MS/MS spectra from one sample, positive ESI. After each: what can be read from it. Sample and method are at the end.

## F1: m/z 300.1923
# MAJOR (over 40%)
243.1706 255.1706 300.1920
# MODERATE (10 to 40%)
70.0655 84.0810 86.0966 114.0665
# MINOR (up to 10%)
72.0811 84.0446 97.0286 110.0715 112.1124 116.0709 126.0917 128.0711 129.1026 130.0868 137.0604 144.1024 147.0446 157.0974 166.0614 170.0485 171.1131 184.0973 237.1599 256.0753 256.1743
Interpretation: Ion formula C14H26N3O4+; adduct and structure open. Another ion of the same compound would help confirm this. (p = 0.92). Retention 0.4 min.
Fragment ions: 300.1920: precursor | 255.1706: C13H23N2O3+ (loss of CH3NO) | 243.1706: C12H23N2O3+ (loss of C2H3NO) | 237.1599: C13H21N2O2+ (loss of CH5NO2) | 184.0973: C9H14NO3+ (loss of C5H12N2O) | 171.1131: C8H15N2O2+ (loss of C6H11NO2) | 157.0974: C7H13N2O2+ (loss of C7H13NO2) | 147.0446: C9H7O2+ (loss of C5H19N3O2) | 144.1024: C7H14NO2+ (loss of C7H12N2O2) | 137.0604: C8H9O2+ (loss of C6H17N3O2) | 130.0868: C6H12NO2+ (loss of C8H14N2O2) | 129.1026: C6H13N2O+ (loss of C8H13NO3) | 128.0711: C6H10NO2+ (loss of C8H16N2O2) | 126.0917: C7H12NO+ (loss of C7H14N2O3) | 114.0665: C4H8N3O+ (loss of C10H18O3) | 112.1124: C7H14N+ (loss of C7H12N2O4) | 110.0715: C5H8N3+ (loss of C9H18O4) | 97.0286: C5H5O2+ | 86.0966: C5H12N+ | 84.0810: C5H10N+ | 84.0446: C4H6NO+ | 72.0811: C4H10N+ | 70.0655: C4H8N+

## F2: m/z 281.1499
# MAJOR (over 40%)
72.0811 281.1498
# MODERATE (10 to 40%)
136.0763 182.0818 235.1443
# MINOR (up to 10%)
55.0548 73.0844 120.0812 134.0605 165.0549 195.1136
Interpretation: Level 3: C14H20N2O4 | [M+H]+ | Val-Tyr or isomer | CC(C)C(N)C(=O)NC(Cc1ccc(O)cc1)C(=O)O. Retention 0.6 min.
Fragment ions: 281.1498: precursor | 235.1443: C13H19N2O2+ (loss of CH2O2) | 182.0818: C9H12NO3+ (loss of C5H9NO) | 165.0549: C9H9O3+ (loss of C5H12N2O) | 136.0763: C8H10NO+ (loss of C6H11NO3) | 72.0811: C4H10N+ | 55.0548: C4H7+

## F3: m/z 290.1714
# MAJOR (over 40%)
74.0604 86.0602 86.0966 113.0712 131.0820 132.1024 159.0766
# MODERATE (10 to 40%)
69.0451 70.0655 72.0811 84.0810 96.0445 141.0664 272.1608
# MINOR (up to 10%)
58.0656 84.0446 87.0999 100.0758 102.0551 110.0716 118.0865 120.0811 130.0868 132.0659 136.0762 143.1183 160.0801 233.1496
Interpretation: Likely formula C12H23N3O5 ([M+H]+, ion C12H24N3O5+). Likely class: Carboxylic acids and derivatives. (p = 0.97). Retention 0.8 min.
Chance of each structure for C12H23N3O5 [M+H]+: Gly-Thr-Leu, CC(C)CC(NC(=O)C(NC(=O)CN)C(C)O)C(=O)O 12% | Ser-Ala-Leu, CC(C)CC(NC(=O)C(C)NC(=O)C(N)CO)C(=O)O 3% | something else 85%
Fragment ions: 272.1608: C12H22N3O4+ (loss of H2O) | 233.1496: C10H21N2O4+ (loss of C2H3NO) | 159.0766: C6H11N2O3+ (loss of C6H13NO2) | 143.1183: C7H15N2O+ (loss of C5H9NO4) | 141.0664: C6H9N2O2+ (loss of C6H15NO3) | 136.0762: C8H10NO+ (loss of C4H14N2O4) | 132.1024: C6H14NO2+ (loss of C6H10N2O3) | 132.0659: C5H10NO3+ (loss of C7H14N2O2) | 131.0820: C5H11N2O2+ (loss of C7H13NO3) | 130.0868: C6H12NO2+ (loss of C6H12N2O3) | 120.0811: C8H10N+ (loss of C4H14N2O5) | 118.0865: C5H12NO2+ (loss of C7H12N2O3) | 113.0712: C5H9N2O+ (loss of C7H15NO4) | 110.0716: C5H8N3+ (loss of C7H16O5) | 102.0551: C4H8NO2+ (loss of C8H16N2O3) | 100.0758: C5H10NO+ (loss of C7H14N2O4) | 96.0445: C5H6NO+ (loss of C7H18N2O4) | 86.0966: C5H12N+ | 86.0602: C4H8NO+ | 84.0810: C5H10N+ | 84.0446: C4H6NO+ | 74.0604: C3H8NO+ | 72.0811: C4H10N+ | 70.0655: C4H8N+ | 69.0451: C3H5N2+ | 58.0656: C3H8N+

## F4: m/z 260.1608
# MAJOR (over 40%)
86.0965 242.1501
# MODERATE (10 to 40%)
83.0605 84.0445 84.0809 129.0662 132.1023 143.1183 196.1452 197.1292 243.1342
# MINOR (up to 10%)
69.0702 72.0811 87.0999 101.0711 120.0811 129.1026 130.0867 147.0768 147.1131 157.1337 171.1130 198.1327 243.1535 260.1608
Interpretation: Likely formula C11H21N3O4 ([M+H]+, ion C11H22N3O4+). (p = 0.97). Retention 0.5 min.
Chance of each structure for C11H21N3O4 [M+H]+: Gln-Ile, CCC(C)C(NC(=O)C(N)CCC(N)=O)C(=O)O 10% | Gln-Leu, CC(C)CC(NC(=O)C(N)CCC(N)=O)C(=O)O 6% | something else 84%
Fragment ions: 260.1608: precursor | 243.1342: C11H19N2O4+ (loss of NH3) | 242.1501: C11H20N3O3+ (loss of H2O) | 197.1292: C10H17N2O2+ (loss of CH5NO2) | 196.1452: C10H18N3O+ (loss of CH2O2 + H2O) | 171.1130: C8H15N2O2+ (loss of C3H7NO2) | 157.1337: C8H17N2O+ (loss of C3H5NO3) | 147.1131: C6H15N2O2+ (loss of C5H7NO2) | 147.0768: C5H11N2O3+ (loss of C6H11NO) | 143.1183: C7H15N2O+ (loss of C4H7NO3) | 132.1023: C6H14NO2+ (loss of C5H8N2O2) | 130.0867: C6H12NO2+ (loss of C5H10N2O2) | 129.1026: C6H13N2O+ (loss of C5H9NO3) | 129.0662: C5H9N2O2+ (loss of C6H13NO2) | 120.0811: C8H10N+ (loss of C3H12N2O4) | 101.0711: C4H9N2O+ (loss of C7H13NO3) | 86.0965: C5H12N+ (loss of C6H10N2O4) | 84.0809: C5H10N+ (loss of C6H12N2O4) | 84.0445: C4H6NO+ (loss of C7H16N2O3) | 83.0605: C4H7N2+ (loss of C7H15NO4) | 72.0811: C4H10N+ (loss of C7H12N2O4) | 69.0702: C5H9+ (loss of C6H13N3O4)

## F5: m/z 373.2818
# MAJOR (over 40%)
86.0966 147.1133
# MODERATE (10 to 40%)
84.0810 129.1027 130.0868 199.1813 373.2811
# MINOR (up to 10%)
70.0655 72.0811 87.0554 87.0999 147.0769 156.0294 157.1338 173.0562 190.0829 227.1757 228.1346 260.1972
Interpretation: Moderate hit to isoleucylisoleucyllysine, CCC(C)C(N)C(=O)NC(C(=O)NC(CCCCN)C(=O)O)C(C)CC; C18H36N4O4 as [M+H]+. The formula is firmer than the structure. Retention 0.4 min.
Fragment ions: 373.2811: precursor | 260.1972: C12H26N3O3+ (loss of C6H11NO) | 227.1757: C12H23N2O2+ (loss of C6H14N2O2) | 199.1813: C11H23N2O+ (loss of C7H14N2O3) | 147.1133: C6H15N2O2+ | 130.0868: C6H12NO2+ | 129.1027: C6H13N2O+ | 86.0966: C5H12N+ | 84.0810: C5H10N+ | 72.0811: C4H10N+ | 70.0655: C4H8N+

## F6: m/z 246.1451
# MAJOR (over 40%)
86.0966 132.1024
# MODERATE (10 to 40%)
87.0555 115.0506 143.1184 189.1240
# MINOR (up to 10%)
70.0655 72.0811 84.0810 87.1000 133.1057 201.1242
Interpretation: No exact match. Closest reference: aspartylleucine, CC(C)CC(NC(=O)C(N)CC(=O)O)C(=O)O ([M+H]+ 247.1288), shifted by -0.9840 (+HN -O). 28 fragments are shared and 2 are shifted. Formula C10H19N3O4, [M+H]+. Likely change: O replaced by NH (such as acid to amide). The link is tentative. Retention 0.8 min.
Fragment ions: 201.1242: C9H17N2O3+ (loss of CH3NO) | 189.1240: C8H17N2O3+ (loss of C2H3NO) | 143.1184: C7H15N2O+ (loss of C3H5NO3) | 132.1024: C6H14NO2+ (loss of C4H6N2O2) | 115.0506: C4H7N2O2+ (loss of C6H13NO2) | 87.0555: C3H7N2O+ (loss of C7H13NO3) | 86.0966: C5H12N+ (loss of C5H8N2O4) | 84.0810: C5H10N+ (loss of C5H10N2O4) | 72.0811: C4H10N+ (loss of C6H10N2O4) | 70.0655: C4H8N+ (loss of C6H12N2O4)

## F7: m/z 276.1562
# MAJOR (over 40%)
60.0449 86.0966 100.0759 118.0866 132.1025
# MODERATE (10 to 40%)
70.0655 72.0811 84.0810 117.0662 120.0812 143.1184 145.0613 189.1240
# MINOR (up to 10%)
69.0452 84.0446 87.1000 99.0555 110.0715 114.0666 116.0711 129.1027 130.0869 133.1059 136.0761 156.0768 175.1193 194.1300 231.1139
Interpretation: Likely formula C11H21N3O5 ([M+H]+, ion C11H22N3O5+). Likely class: Carboxylic acids and derivatives. (p = 0.99). Retention 0.8 min.
Chance of each structure for C11H21N3O5 [M+H]+: Ser-Gly-Ile, CCC(C)C(NC(=O)CNC(=O)C(N)CO)C(=O)O 6% | Ser-Gly-Leu, CC(C)CC(NC(=O)CNC(=O)C(N)CO)C(=O)O 5% | something else 89%
Fragment ions: 194.1300: C10H16N3O+ (loss of CH6O4) | 189.1240: C8H17N2O3+ (loss of C3H5NO2) | 156.0768: C6H10N3O2+ (loss of C5H12O3) | 145.0613: C5H9N2O3+ (loss of C6H13NO2) | 143.1184: C7H15N2O+ (loss of C4H7NO4) | 136.0761: C8H10NO+ (loss of C3H12N2O4) | 132.1025: C6H14NO2+ (loss of C5H8N2O3) | 130.0869: C6H12NO2+ (loss of C5H10N2O3) | 129.1027: C6H13N2O+ (loss of C5H9NO4) | 120.0812: C8H10N+ (loss of C3H12N2O5) | 118.0866: C5H12NO2+ (loss of C6H10N2O3) | 117.0662: C4H9N2O2+ (loss of C7H13NO3) | 116.0711: C5H10NO2+ (loss of C6H12N2O3) | 114.0666: C4H8N3O+ (loss of C7H14O4) | 110.0715: C5H8N3+ (loss of C6H14O5) | 100.0759: C5H10NO+ (loss of C6H12N2O4) | 99.0555: C4H7N2O+ (loss of C7H15NO4) | 86.0966: C5H12N+ (loss of C6H10N2O5) | 84.0810: C5H10N+ (loss of C6H12N2O5) | 84.0446: C4H6NO+ (loss of C7H16N2O4) | 72.0811: C4H10N+ | 70.0655: C4H8N+ | 69.0452: C3H5N2+ | 60.0449: C2H6NO+

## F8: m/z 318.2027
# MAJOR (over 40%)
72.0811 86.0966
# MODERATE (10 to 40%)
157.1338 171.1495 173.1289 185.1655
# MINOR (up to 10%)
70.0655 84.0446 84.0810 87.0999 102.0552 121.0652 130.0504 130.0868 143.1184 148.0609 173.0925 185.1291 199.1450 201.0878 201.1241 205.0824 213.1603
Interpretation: Likely formula C14H27N3O5 ([M+H]+, ion C14H28N3O5+). Likely class: Polypeptides. (p = 0.99). Retention 0.5 min.
Fragment ions: 213.1603: C11H21N2O2+ (loss of C3H7NO3) | 205.0824: C7H13N2O5+ (loss of C7H15N) | 201.1241: C9H17N2O3+ (loss of C5H11NO2) | 201.0878: C8H13N2O4+ (loss of C6H15NO) | 199.1450: C10H19N2O2+ (loss of C4H9NO3) | 185.1655: C10H21N2O+ (loss of C4H7NO4) | 185.1291: C9H17N2O2+ (loss of C5H11NO3) | 173.1289: C8H17N2O2+ (loss of C6H11NO3) | 173.0925: C7H13N2O3+ (loss of C7H15NO2) | 171.1495: C9H19N2O+ (loss of C5H9NO4) | 157.1338: C8H17N2O+ (loss of C6H11NO4) | 148.0609: C5H10NO4+ (loss of C9H18N2O) | 143.1184: C7H15N2O+ (loss of C7H13NO4) | 130.0868: C6H12NO2+ (loss of C8H16N2O3) | 130.0504: C5H8NO3+ (loss of C9H20N2O2) | 121.0652: C8H9O+ (loss of C6H19N3O4) | 102.0552: C4H8NO2+ | 86.0966: C5H12N+ | 84.0810: C5H10N+ | 84.0446: C4H6NO+ | 72.0811: C4H10N+ | 70.0655: C4H8N+

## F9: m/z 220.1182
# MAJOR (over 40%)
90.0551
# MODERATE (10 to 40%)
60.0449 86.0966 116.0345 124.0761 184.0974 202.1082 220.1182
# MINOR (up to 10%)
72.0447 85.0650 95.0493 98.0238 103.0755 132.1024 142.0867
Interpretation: Putatively pantothenic acid (C9H17NO5, [M+H]+): CC(C)(CO)C(O)C(=O)NCCC(=O)O. Retention 0.6 min.
Fragment ions: 220.1182: precursor | 202.1082: C9H16NO4+ (loss of H2O) | 184.0974: C9H14NO3+ (loss of 2 H2O) | 142.0867: C7H12NO2+ (loss of C2H6O3) | 124.0761: C7H10NO+ (loss of C2H8O4) | 116.0345: C4H6NO3+ (loss of C5H12O2) | 103.0755: C5H11O2+ (loss of C4H7NO3) | 98.0238: C4H4NO2+ (loss of C5H14O3) | 95.0493: C6H7O+ (loss of C3H11NO4) | 90.0551: C3H8NO2+ (loss of C6H10O3) | 86.0966: C5H12N+ (loss of C4H6O5) | 85.0650: C5H9O+ (loss of C4H9NO4) | 72.0447: C3H6NO+ (loss of C6H12O4)

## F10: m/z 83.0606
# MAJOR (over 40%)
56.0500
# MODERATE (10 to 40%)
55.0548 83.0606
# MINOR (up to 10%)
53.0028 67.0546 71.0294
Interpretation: Likely formula C4H6N2 ([M+H]+, ion C4H7N2+). (p = 0.97). Retention 0.1 min.
Chance of each structure for C4H6N2 [M+H]+: Fomepizole, Cc1cn[nH]c1 31% | 4-methylimidazole, Cc1cnc[nH]1 6% | something else 63%
Fragment ions: 83.0606: precursor | 56.0500: C3H6N+ (loss of HCN)

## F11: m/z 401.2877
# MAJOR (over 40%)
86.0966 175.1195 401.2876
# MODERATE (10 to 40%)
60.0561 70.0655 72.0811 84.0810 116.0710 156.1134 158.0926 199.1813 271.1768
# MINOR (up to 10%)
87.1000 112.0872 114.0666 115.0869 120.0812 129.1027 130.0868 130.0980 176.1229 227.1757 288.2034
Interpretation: [M+H]+ of C18H36N6O4: isoleucylleucylarginine, CCC(C)C(N)C(=O)NC(CC(C)C)C(=O)NC(CCCN=C(N)N)C(=O)O, or an isomer much like it. Likely class: Polypeptides. (p = 0.96). Retention 0.5 min.
Chance of each structure for C18H36N6O4 [M+H]+: leucylleucylarginine, CC(C)CC(N)C(=O)NC(CC(C)C)C(=O)NC(CCCN=C(N)N)C(=O)O 30% | isoleucylleucylarginine, CCC(C)C(N)C(=O)NC(CC(C)C)C(=O)NC(CCCN=C(N)N)C(=O)O 4% | leucylisoleucylarginine, CCC(C)C(NC(=O)C(N)CC(C)C)C(=O)NC(CCCN=C(N)N)C(=O)O 3% | something else 63%
Fragment ions: 401.2876: precursor | 288.2034: C12H26N5O3+ (loss of C6H11NO) | 271.1768: C12H23N4O3+ (loss of C6H14N2O) | 227.1757: C12H23N2O2+ (loss of C6H14N4O2) | 199.1813: C11H23N2O+ | 175.1195: C6H15N4O2+ | 158.0926: C6H12N3O2+ | 156.1134: C7H14N3O+ | 130.0980: C5H12N3O+ | 130.0868: C6H12NO2+ | 129.1027: C6H13N2O+ | 120.0812: C8H10N+ | 116.0710: C5H10NO2+ | 115.0869: C5H11N2O+ | 114.0666: C4H8N3O+ | 112.0872: C5H10N3+ | 86.0966: C5H12N+ | 84.0810: C5H10N+ | 72.0811: C4H10N+ | 70.0655: C4H8N+

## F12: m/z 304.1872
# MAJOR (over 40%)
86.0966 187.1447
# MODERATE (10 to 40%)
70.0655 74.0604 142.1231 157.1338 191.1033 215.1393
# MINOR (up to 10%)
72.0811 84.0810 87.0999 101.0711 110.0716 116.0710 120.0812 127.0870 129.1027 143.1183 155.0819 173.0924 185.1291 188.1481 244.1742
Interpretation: Likely formula C13H25N3O5 ([M+H]+, ion C13H26N3O5+). Likely class: Polypeptides. (p = 0.99). Retention 0.6 min.
Chance of each structure for C13H25N3O5 [M+H]+: Ile-Ala-Thr, CCC(C)C(N)C(=O)NC(C)C(=O)NC(C(=O)O)C(C)O 24% | Leu-Ala-Thr, CC(C)CC(N)C(=O)NC(C)C(=O)NC(C(=O)O)C(C)O 6% | something else 70%
Fragment ions: 215.1393: C10H19N2O3+ (loss of C3H7NO2) | 191.1033: C7H15N2O4+ (loss of C6H11NO) | 187.1447: C9H19N2O2+ (loss of C4H7NO3) | 185.1291: C9H17N2O2+ (loss of C4H9NO3) | 173.0924: C7H13N2O3+ (loss of C6H13NO2) | 157.1338: C8H17N2O+ (loss of C5H9NO4) | 155.0819: C7H11N2O2+ (loss of C6H15NO3) | 143.1183: C7H15N2O+ (loss of C6H11NO4) | 142.1231: C8H16NO+ (loss of C5H10N2O4) | 129.1027: C6H13N2O+ (loss of C7H13NO4) | 127.0870: C6H11N2O+ (loss of C7H15NO4) | 120.0812: C8H10N+ (loss of C5H16N2O5) | 116.0710: C5H10NO2+ (loss of C8H16N2O3) | 110.0716: C5H8N3+ (loss of C8H18O5) | 101.0711: C4H9N2O+ | 86.0966: C5H12N+ | 84.0810: C5H10N+ | 74.0604: C3H8NO+ | 72.0811: C4H10N+ | 70.0655: C4H8N+

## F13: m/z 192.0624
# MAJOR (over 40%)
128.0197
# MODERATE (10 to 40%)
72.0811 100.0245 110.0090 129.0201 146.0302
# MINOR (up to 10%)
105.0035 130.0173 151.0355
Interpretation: Not annotated. Retention 0.2 min.

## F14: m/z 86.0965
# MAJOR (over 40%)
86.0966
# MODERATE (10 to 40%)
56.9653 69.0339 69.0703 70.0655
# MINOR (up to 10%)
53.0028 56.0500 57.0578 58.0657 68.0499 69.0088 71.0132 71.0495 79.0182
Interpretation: Ion formula C5H12N+; adduct and structure open. May be an in-source fragment. (p = 1.00). Retention 0.7 min.
Fragment ions: 86.0966: precursor | 70.0655: C4H8N+ (loss of CH4) | 69.0703: C5H9+ (loss of NH3) | 58.0657: C3H8N+ (loss of C2H4) | 56.0500: C3H6N+ (loss of C2H6)

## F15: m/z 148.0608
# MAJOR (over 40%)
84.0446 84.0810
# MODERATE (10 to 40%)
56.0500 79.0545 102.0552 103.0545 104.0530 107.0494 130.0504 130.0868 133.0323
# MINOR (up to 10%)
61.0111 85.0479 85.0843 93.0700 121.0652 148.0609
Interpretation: Best structure, with high confidence: glutamic acid, NC(CCC(=O)O)C(=O)O (C5H9NO4, [M+H]+). (p = 0.97). Retention 0.6 min.
Chance of each structure for C5H9NO4 [M+H]+: glutamic acid, NC(CCC(=O)O)C(=O)O 97% | something else 3%
Fragment ions: 148.0609: precursor | 130.0504: C5H8NO3+ (loss of H2O) | 102.0552: C4H8NO2+ (loss of CH2O2) | 84.0446: C4H6NO+ (loss of CH2O2 + H2O) | 56.0500: C3H6N+ (loss of C2H4O4)

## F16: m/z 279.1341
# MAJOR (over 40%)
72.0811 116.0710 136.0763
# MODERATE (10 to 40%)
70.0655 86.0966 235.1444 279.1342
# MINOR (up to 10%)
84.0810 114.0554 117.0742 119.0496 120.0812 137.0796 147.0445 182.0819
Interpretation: [M+H]+ of tyrosyl-proline (C14H18N2O4); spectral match. N1(C(=O)C(N)Cc2ccc(O)cc2)CCCC1C(=O)O A positional isomer or stereoisomer could give the same spectrum. Belongs to Organic acids and derivatives / Carboxylic acids and derivatives. Retention 0.7 min.
Fragment ions: 279.1342: precursor | 147.0445: C9H7O2+ (loss of C5H12N2O2) | 136.0763: C8H10NO+ tyrosine immonium | 120.0812: C8H10N+ phenylalanine immonium | 119.0496: C8H7O+ (loss of C6H12N2O3) | 116.0710: C5H10NO2+ (loss of C9H9NO2) | 114.0554: C5H8NO2+ (loss of C9H11NO2) | 86.0966: C5H12N+ (loss of C9H7NO4) | 84.0810: C5H10N+ (loss of C9H9NO4) | 72.0811: C4H10N+ | 70.0655: C4H8N+ pyrrolinium (proline/pyrrolidine immonium)

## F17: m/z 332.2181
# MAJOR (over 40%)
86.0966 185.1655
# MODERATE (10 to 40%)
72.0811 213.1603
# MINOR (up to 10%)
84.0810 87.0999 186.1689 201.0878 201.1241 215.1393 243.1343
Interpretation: Likely formula C15H29N3O5 ([M+H]+, ion C15H30N3O5+). (p = 0.99). Retention 0.8 min.
Fragment ions: 243.1343: C11H19N2O4+ (loss of C4H11NO) | 215.1393: C10H19N2O3+ (loss of C5H11NO2) | 213.1603: C11H21N2O2+ (loss of C4H9NO3) | 201.1241: C9H17N2O3+ (loss of C6H13NO2) | 201.0878: C8H13N2O4+ (loss of C7H17NO) | 185.1655: C10H21N2O+ (loss of C5H9NO4) | 86.0966: C5H12N+ | 84.0810: C5H10N+ | 72.0811: C4H10N+

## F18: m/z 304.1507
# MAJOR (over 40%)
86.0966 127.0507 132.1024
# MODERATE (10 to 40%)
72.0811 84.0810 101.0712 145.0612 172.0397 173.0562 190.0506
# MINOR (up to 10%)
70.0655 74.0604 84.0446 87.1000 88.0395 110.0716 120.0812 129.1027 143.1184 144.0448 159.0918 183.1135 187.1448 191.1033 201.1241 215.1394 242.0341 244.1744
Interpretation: Likely formula C12H21N3O6 ([M+H]+, ion C12H22N3O6+). (p = 0.97). Retention 0.7 min.
Chance of each structure for C12H21N3O6 [M+H]+: Gly-Asp-Ile, CCC(C)C(NC(=O)C(CC(=O)O)NC(=O)CN)C(=O)O 11% | something else 89%
Fragment ions: 215.1394: C10H19N2O3+ (loss of C2H3NO3) | 201.1241: C9H17N2O3+ (loss of C3H5NO3) | 191.1033: C7H15N2O4+ (loss of C5H7NO2) | 190.0506: C10H8NO3+ (loss of C2H14N2O3) | 187.1448: C9H19N2O2+ (loss of C3H3NO4) | 183.1135: C9H15N2O2+ (loss of C3H7NO4) | 173.0562: C6H9N2O4+ (loss of C6H13NO2) | 172.0397: C10H6NO2+ (loss of C2H16N2O4) | 159.0918: C10H11N2+ (loss of C2H11NO6) | 145.0612: C5H9N2O3+ (loss of C7H13NO3) | 144.0448: C9H6NO+ (loss of C3H16N2O5) | 143.1184: C7H15N2O+ (loss of C5H7NO5) | 132.1024: C6H14NO2+ (loss of C6H8N2O4) | 129.1027: C6H13N2O+ (loss of C6H9NO5) | 127.0507: C5H7N2O2+ (loss of C7H15NO4) | 120.0812: C8H10N+ (loss of C4H12N2O6) | 110.0716: C5H8N3+ (loss of C7H14O6) | 101.0712: C4H9N2O+ | 88.0395: C3H6NO2+ | 86.0966: C5H12N+ | 84.0810: C5H10N+ | 84.0446: C4H6NO+ | 74.0604: C3H8NO+ | 72.0811: C4H10N+ | 70.0655: C4H8N+

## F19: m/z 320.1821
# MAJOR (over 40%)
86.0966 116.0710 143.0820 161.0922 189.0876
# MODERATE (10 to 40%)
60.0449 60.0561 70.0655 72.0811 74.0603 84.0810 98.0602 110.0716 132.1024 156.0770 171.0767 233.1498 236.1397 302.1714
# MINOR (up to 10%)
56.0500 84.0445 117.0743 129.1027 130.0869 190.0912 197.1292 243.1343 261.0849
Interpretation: Likely formula C13H25N3O6 ([M+H]+, ion C13H26N3O6+). Likely class: Carboxylic acids and derivatives. (p = 0.98). Retention 0.8 min.
Chance of each structure for C13H25N3O6 [M+H]+: Ser-Thr-Ile, CCC(C)C(NC(=O)C(NC(=O)C(N)CO)C(C)O)C(=O)O 11% | Ser-Thr-Leu, CC(C)CC(NC(=O)C(NC(=O)C(N)CO)C(C)O)C(=O)O 9% | something else 80%
Fragment ions: 302.1714: C13H24N3O5+ (loss of H2O) | 243.1343: C11H19N2O4+ (loss of C2H7NO2) | 236.1397: C12H18N3O2+ (loss of CH8O4) | 233.1498: C10H21N2O4+ (loss of C3H5NO2) | 197.1292: C10H17N2O2+ (loss of C3H9NO4) | 189.0876: C7H13N2O4+ (loss of C6H13NO2) | 171.0767: C7H11N2O3+ (loss of C6H15NO3) | 161.0922: C6H13N2O3+ (loss of C7H13NO3) | 156.0770: C6H10N3O2+ (loss of C7H16O4) | 143.0820: C6H11N2O2+ (loss of C7H15NO4) | 132.1024: C6H14NO2+ (loss of C7H12N2O4) | 130.0869: C6H12NO2+ (loss of C7H14N2O4) | 129.1027: C6H13N2O+ (loss of C7H13NO5) | 116.0710: C5H10NO2+ | 110.0716: C5H8N3+ | 98.0602: C5H8NO+ | 86.0966: C5H12N+ | 84.0810: C5H10N+ | 84.0445: C4H6NO+ | 74.0603: C3H8NO+ | 72.0811: C4H10N+ | 70.0655: C4H8N+ | 60.0449: C2H6NO+ | 56.0500: C3H6N+

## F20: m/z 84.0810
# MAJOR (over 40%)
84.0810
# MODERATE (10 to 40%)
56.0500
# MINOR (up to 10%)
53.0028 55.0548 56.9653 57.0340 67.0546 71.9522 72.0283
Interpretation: Ion formula C5H10N+; adduct and structure open. (p = 0.99). Retention 0.0 min.
Chance of each structure for C5H11NO [M+H-H2O]+: N-Butylformamide, CCCCNC=O 9% | Pentanamide, CCCCC(N)=O 5% | N-Isobutylformamide, CC(C)CNC=O 3% | Diethylformamide, CCN(C=O)CC 3% | something else 80%
Fragment ions: 84.0810: precursor | 67.0546: C5H7+ (loss of NH3) | 56.0500: C3H6N+ (loss of C2H4) | 55.0548: C4H7+ (loss of CH3N)

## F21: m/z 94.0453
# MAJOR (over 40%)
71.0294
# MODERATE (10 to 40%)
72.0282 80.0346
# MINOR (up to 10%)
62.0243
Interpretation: No annotation. Retention 0.6 min.

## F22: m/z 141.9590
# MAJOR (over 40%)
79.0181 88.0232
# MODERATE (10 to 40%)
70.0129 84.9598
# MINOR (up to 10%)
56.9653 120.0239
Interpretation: No annotation. Retention 0.2 min.

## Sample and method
Species: Mus musculus
MS platform: Q Exactive
Material: feces
Study: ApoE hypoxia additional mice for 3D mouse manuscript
